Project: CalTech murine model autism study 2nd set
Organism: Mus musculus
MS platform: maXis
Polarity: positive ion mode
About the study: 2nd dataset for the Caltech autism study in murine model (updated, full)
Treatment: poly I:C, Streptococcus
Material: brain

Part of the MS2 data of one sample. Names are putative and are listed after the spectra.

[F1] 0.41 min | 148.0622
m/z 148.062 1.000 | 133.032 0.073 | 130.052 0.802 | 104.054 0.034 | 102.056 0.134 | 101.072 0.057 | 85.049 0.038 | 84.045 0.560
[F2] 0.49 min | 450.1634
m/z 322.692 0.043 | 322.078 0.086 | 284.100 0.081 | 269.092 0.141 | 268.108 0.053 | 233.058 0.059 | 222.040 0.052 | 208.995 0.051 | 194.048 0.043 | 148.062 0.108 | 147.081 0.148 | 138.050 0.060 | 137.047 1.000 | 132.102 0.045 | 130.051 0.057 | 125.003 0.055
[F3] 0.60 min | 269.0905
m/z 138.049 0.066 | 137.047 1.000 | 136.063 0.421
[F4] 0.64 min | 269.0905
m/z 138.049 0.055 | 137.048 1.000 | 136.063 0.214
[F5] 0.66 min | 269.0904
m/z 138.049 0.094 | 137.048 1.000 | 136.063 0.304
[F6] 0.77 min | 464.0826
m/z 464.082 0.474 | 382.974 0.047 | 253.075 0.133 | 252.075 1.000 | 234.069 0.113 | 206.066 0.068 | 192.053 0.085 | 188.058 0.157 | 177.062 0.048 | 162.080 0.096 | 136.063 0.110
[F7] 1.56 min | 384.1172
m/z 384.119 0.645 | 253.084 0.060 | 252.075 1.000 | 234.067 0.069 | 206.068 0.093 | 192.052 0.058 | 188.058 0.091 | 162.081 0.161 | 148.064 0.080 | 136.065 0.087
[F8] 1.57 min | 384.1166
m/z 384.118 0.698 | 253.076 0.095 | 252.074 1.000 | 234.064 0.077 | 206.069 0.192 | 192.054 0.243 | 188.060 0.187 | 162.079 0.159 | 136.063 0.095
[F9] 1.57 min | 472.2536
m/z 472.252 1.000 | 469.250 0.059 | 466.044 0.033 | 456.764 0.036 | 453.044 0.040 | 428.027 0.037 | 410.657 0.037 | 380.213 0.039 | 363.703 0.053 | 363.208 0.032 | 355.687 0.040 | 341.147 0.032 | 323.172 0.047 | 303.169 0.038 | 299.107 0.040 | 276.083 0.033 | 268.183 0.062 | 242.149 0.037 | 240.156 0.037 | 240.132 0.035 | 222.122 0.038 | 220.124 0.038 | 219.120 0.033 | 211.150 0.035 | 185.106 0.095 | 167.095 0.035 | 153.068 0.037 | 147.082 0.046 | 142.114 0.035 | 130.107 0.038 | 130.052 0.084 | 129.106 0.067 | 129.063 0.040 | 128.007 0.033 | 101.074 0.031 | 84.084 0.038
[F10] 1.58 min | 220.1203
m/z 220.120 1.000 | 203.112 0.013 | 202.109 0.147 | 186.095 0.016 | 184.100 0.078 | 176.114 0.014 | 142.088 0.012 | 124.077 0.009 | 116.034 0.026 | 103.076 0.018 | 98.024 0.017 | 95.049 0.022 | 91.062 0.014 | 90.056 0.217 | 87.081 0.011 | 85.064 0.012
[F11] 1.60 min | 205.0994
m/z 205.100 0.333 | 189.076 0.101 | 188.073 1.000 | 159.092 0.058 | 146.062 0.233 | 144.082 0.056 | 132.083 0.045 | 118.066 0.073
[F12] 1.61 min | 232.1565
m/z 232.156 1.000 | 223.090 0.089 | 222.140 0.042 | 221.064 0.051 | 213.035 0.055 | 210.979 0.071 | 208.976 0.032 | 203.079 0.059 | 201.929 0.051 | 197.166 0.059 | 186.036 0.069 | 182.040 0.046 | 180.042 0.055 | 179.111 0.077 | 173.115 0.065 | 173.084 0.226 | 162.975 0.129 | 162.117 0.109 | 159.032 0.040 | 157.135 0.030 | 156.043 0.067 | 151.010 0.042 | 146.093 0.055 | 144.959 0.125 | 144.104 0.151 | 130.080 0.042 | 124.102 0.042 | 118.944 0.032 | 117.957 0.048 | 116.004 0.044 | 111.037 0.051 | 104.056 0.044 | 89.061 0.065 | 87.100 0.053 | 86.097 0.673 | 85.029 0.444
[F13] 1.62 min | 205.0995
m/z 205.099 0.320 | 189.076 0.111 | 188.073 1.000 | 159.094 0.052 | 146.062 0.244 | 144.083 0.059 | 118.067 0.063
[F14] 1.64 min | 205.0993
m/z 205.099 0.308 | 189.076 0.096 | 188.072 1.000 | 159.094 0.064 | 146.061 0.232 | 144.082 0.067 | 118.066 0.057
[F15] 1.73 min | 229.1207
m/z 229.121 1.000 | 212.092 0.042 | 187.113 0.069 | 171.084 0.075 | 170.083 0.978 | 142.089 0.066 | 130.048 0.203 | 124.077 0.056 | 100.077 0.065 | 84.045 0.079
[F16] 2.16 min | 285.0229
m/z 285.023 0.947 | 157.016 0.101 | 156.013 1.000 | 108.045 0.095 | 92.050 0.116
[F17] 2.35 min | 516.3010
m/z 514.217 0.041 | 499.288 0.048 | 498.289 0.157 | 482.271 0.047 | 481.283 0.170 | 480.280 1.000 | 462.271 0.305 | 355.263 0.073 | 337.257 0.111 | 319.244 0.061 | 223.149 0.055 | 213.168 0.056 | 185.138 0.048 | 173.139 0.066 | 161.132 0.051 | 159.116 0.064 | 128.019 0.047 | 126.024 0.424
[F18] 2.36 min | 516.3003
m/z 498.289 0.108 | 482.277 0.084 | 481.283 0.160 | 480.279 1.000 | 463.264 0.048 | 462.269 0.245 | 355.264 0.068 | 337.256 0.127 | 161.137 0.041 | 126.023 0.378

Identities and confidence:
F1 (148.0622): glutamic acid, C5H9NO4, [M+H]+, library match (level 2). SMILES NC(CCC(=O)O)C(=O)O.
Peaks: 84.045 C4H6NO+ | 102.056 C4H8NO2+ | 130.052 C5H8NO3+ | 148.062 C5H10NO4+ (precursor)
F2 (450.1634): No annotation.
F3 (269.0905): C10H12N4O5, seen as [M+H]+; assigned to Inosine, O=c1nc[nH]c2c1ncn2C1OC(CO)C(O)C1O. Class: Purine nucleosides.
Ranked candidates for C10H12N4O5 [M+H]+: Inosine, O=c1nc[nH]c2c1ncn2C1OC(CO)C(O)C1O (0.91) | not listed (0.09)
Peaks: 136.063 C7H8N2O+• | 137.047 C5H5N4O+
F4 (269.0905): C10H12N4O5, seen as [M+H]+; assigned to Inosine, O=c1nc[nH]c2c1ncn2C1OC(CO)C(O)C1O. Class: Purine nucleosides.
Ranked candidates for C10H12N4O5 [M+H]+: Inosine, O=c1nc[nH]c2c1ncn2C1OC(CO)C(O)C1O (0.91) | not listed (0.09)
Peaks: 137.048 C5H5N4O+
F5 (269.0904): C10H12N4O5, seen as [M+H]+; assigned to Inosine, O=c1nc[nH]c2c1ncn2C1OC(CO)C(O)C1O.
Ranked candidates for C10H12N4O5 [M+H]+: Inosine, O=c1nc[nH]c2c1ncn2C1OC(CO)C(O)C1O (0.91) | not listed (0.09)
Peaks: 136.063 C7H8N2O+• | 137.048 C5H5N4O+
F6 (464.0826): [M+H]+ of C14H18N5O11P. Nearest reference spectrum 2-[[9-[(2S,3S,4R,5R)-3,4-dihydroxy-5-(phosphonooxymethyl)oxolan-2-yl]purin-6-yl]amino]butanedioic acid, O=C(O)CC(Nc1ncnc2c1ncn2C1OC(COP(=O)(O)O)C(O)C1O)C(=O)O; the fit is partial, so an isomer is as likely.
F7 (384.1172): Formula C14H17N5O8, ion [M+H]+. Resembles S-N6-succinyladenosine (O=C(O)CC(Nc1ncnc2c1ncn2C1OC(CO)C(O)C1O)C(=O)O) but not peak for peak; possibly an isomer.
Peaks: 148.064 C6H6N5+ | 162.081 C9H10N2O+• | 252.075 C9H10N5O4+ | 384.119 C14H18N5O8+ (precursor)
F8 (384.1166): Tentative: S-N6-succinyladenosine (C14H17N5O8, [M+H]+), O=C(O)CC(Nc1ncnc2c1ncn2C1OC(CO)C(O)C1O)C(=O)O, or a close isomer.
Peaks: 162.079 C7H8N5+ | 188.060 C10H8N2O2+• | 192.054 C7H6N5O2+ | 206.069 C8H8N5O2+ | 252.074 C9H10N5O4+ | 384.118 C14H18N5O8+ (precursor)
F9 (472.2536): Not annotated.
F10 (220.1203): C9H17NO5, seen as [M+H]+; assigned to pantothenic acid, CC(C)(CO)C(O)C(=O)NCCC(=O)O. Class: Organooxygen compounds.
Ranked candidates for C9H17NO5 [M+H]+: pantothenic acid, CC(C)(CO)C(O)C(=O)NCCC(=O)O (0.91) | not listed (0.09)
Peaks: 85.064 C5H9O+ | 87.081 C5H11O+ | 90.056 C3H8NO2+ | 98.024 C4H4NO2+ | 103.076 C5H11O2+ | 116.034 C4H6NO3+ | 124.077 C7H10NO+ | 142.088 C7H12NO2+ | 202.109 C9H16NO4+ | 220.120 C9H18NO5+ (precursor)
F11 (205.0994): Composition C11H13N2O2+; not identified further. Class: Indoles and derivatives. Confidence 1.00.
Peaks: 118.066 C8H8N+ | 144.082 C10H10N+ | 146.062 C9H8NO+ | 159.092 C10H11N2+ | 188.073 C11H10NO2+ | 205.100 C11H13N2O2+ (precursor)
F12 (232.1565): Level 3: CAR 4:0 | C11H21NO4 | [M+H]+. The spectrum gives chain length, not branching or attachment site.
Peaks: 85.029 C4H5O2+ | 86.097 C5H12N+ | 89.061 C4H9O2+ | 144.104 C7H14NO2+ | 173.084 C8H13O4+ | 232.156 C11H22NO4+ (precursor)
F13 (205.0995): Composition C11H13N2O2+; not identified further. Confidence 1.00.
Peaks: 118.067 C8H8N+ | 144.083 C10H10N+ | 146.062 C9H8NO+ | 159.094 C10H11N2+ | 188.073 C11H10NO2+ | 205.099 C11H13N2O2+ (precursor)
F14 (205.0993): Composition C11H13N2O2+; not identified further. Confidence 1.00.
Peaks: 118.066 C8H8N+ | 144.082 C10H10N+ | 146.061 C9H8NO+ | 188.072 C11H10NO2+ | 205.099 C11H13N2O2+ (precursor)
F15 (229.1207): Composition C10H17N2O4+; not identified further. Class: Carboxylic acids and derivatives. Confidence 0.94.
Peaks: 84.045 C4H6NO+ | 100.077 C5H10NO+ | 124.077 C7H10NO+ | 170.083 C8H12NO3+ | 212.092 C10H14NO4+ | 229.121 C10H17N2O4+ (precursor)
F16 (285.0229): Composition C10H10ClN4O2S+; not identified further. Confidence 1.00.
Peaks: 92.050 C6H6N+ | 108.045 C6H6NO+ | 156.013 C6H6NO2S+ | 285.023 C10H10ClN4O2S+ (precursor)
F17 (516.3010): Tentative: taurohyocholic acid (C26H45NO7S, [M+H]+), CC(CCC(=O)NCCS(=O)(=O)O)C1CCC2C3C(O)C(O)C4CC(O)CCC4(C)C3CCC12C, or a close isomer.
Peaks: 126.024 C2H8NO3S+ | 319.244 C24H31+ | 462.271 C26H40NO4S+ | 480.280 C26H42NO5S+ | 498.289 C26H44NO6S+
F18 (516.3003): Formula C26H45NO7S, ion [M+H]+. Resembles taurohyocholic acid (CC(CCC(=O)NCCS(=O)(=O)O)C1CCC2C3C(O)C(O)C4CC(O)CCC4(C)C3CCC12C) but not peak for peak; possibly an isomer.
Peaks: 126.023 C2H8NO3S+ | 337.256 C24H33O+ | 355.264 C24H35O2+ | 462.269 C26H40NO4S+ | 480.279 C26H42NO5S+ | 498.289 C26H44NO6S+
